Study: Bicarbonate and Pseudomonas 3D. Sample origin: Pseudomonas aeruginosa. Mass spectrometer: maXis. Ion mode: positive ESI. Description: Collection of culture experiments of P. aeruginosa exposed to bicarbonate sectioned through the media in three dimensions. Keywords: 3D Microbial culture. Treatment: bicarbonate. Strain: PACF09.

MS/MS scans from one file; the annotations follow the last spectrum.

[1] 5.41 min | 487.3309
134.9490;3 223.8929;4 244.1687;100[C16H22NO+] 244.2057;11[C17H26N+] 245.1729;23 246.1719;5 255.1853;3 273.8820;4 313.2194;3 344.1636;4
[2] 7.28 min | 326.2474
91.0501;7 130.0676;10 159.0667;21[C10H9NO+•] 160.0752;25[C10H10NO+] 172.0753;60[C11H10NO+] 173.0805;22 186.0932;12 191.0342;11 228.1437;8 326.2473;100[C22H32NO+ precursor]
[3] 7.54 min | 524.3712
104.1054;36 125.0045;22 135.1176;47[C10H15+] 153.1300;37 184.0733;100[C5H15NO4P+] 187.0562;17 211.1269;24 357.1823;39 381.2580;26 524.3711;14[C26H55NO7P+ precursor]
[4] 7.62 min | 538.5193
107.0947;12 156.9570;15 164.9199;13 184.0703;12 252.2718;25 264.2696;100[C18H34N+] 265.2682;36 271.2863;13 282.2767;25[C18H36NO+] 292.9063;12
[5] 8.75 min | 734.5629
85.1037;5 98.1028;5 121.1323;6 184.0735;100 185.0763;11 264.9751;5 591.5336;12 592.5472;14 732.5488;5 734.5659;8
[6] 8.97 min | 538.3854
98.9870;9 118.9806;11 123.1183;12 155.0083;17 206.1290;10 282.2784;14[C18H36NO+] 345.2418;11 366.3758;21 397.3646;100[C25H49O3+] 398.3752;17
[7] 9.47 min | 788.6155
86.0932;4 184.0734;100[C5H15NO4P+] 185.0749;17 186.0755;4 187.0843;3 478.3109;3 605.5464;4[C39H73O4+] 784.5923;3 786.5988;11 788.6071;9[C44H87NO8P+ precursor]
[8] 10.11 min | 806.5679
86.1023;6 184.0726;100[C5H15NO4P+] 184.1053;5 185.0739;11 227.1978;7 339.1339;5[C17H24O5P+] 418.3430;5 505.3571;5 661.6284;5 806.5706;11[C46H81NO8P+ precursor]
[9] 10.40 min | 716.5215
95.0831;9 118.0845;9 123.1159;17[C9H15+] 184.0727;14[C5H15NO4P+] 465.1130;9 575.5048;67[C37H67O4+] 575.6035;8 576.5057;41 577.5159;100[C37H69O4+] 578.5239;36
[10] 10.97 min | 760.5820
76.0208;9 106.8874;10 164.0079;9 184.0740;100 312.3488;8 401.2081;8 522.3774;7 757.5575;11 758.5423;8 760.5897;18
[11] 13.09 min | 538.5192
82.0653;4[C5H8N+] 126.0556;4[C6H8NO2+] 252.2658;18 264.2681;100[C18H34N+] 265.2705;16 282.2781;23[C18H36NO+] 282.3101;6 494.5343;6 536.4528;4 536.5970;9
[12] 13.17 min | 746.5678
121.1014;17[C9H13+] 163.1476;20[C12H19+] 184.0732;42[C5H15NO4P+] 270.9755;14 341.3074;14[C24H39N+•] 602.5123;13[C38H68NO4+] 603.5305;42[C39H71O4+] 604.5248;18 605.5455;100[C39H73O4+] 709.3760;14

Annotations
1 (487.3309): Ion formula C32H43N2O2+; adduct and structure open.
2 (326.2474): Ion formula C22H32NO+; adduct and structure open. Likely class: Quinolines and derivatives.
Possible structures for C22H31NO [M+H]+ (probability): 2-[(Z)-dodec-7-enyl]-1-methylquinolin-4-one, CCCCC=CCCCCCCc1cc(=O)c2ccccc2n1C, p=0.10; 2-[(Z)-dodec-5-enyl]-1-methylquinolin-4-one, CCCCCCC=CCCCCc1cc(=O)c2ccccc2n1C, p=0.09; 3-[(E)-dodec-1-enyl]-2-methyl-1H-quinolin-4-one, CCCCCCCCCCC=Cc1c(C)[nH]c2ccccc2c1=O, p=0.07; 2-[(Z)-dodec-3-enyl]-1-methylquinolin-4-one, CCCCCCCCC=CCCc1cc(=O)c2ccccc2n1C, p=0.06; none of these, p=0.68
3 (524.3712): LPC 18:0, C26H54NO7P, [M+H]+; lysophosphatidylcholine by its class-specific fragments.
4 (538.5193): Head-group and chain ions give ceramide: Cer 18:1;O2/16:0, C34H67NO3, [M+H]+.
5 (734.5629): Unknown.
6 (538.3854): Fragments are those of a lysophosphatidylethanolamine. Mass fits LPE 22:0, C27H56NO7P, as [M+H]+.
7 (788.6155): PC 36:1, C44H86NO8P, [M+H]+; phosphatidylcholine by its class-specific fragments.
8 (806.5679): Level 3: PC 38:6 | C46H80NO8P | [M+H]+.
9 (716.5215): Ion formula C39H75NO8P+; adduct and structure open. Likely class: Glycerophospholipids.
10 (760.5820): Level 3: PC 34:1 | C42H82NO8P | [M+H]+.
11 (538.5192): Lipid: Cer 18:1;O2/16:0 (C34H67NO3, [M+H]+).
12 (746.5678): Ion formula C41H81NO8P+; adduct and structure open. Likely class: Glycerophospholipids.
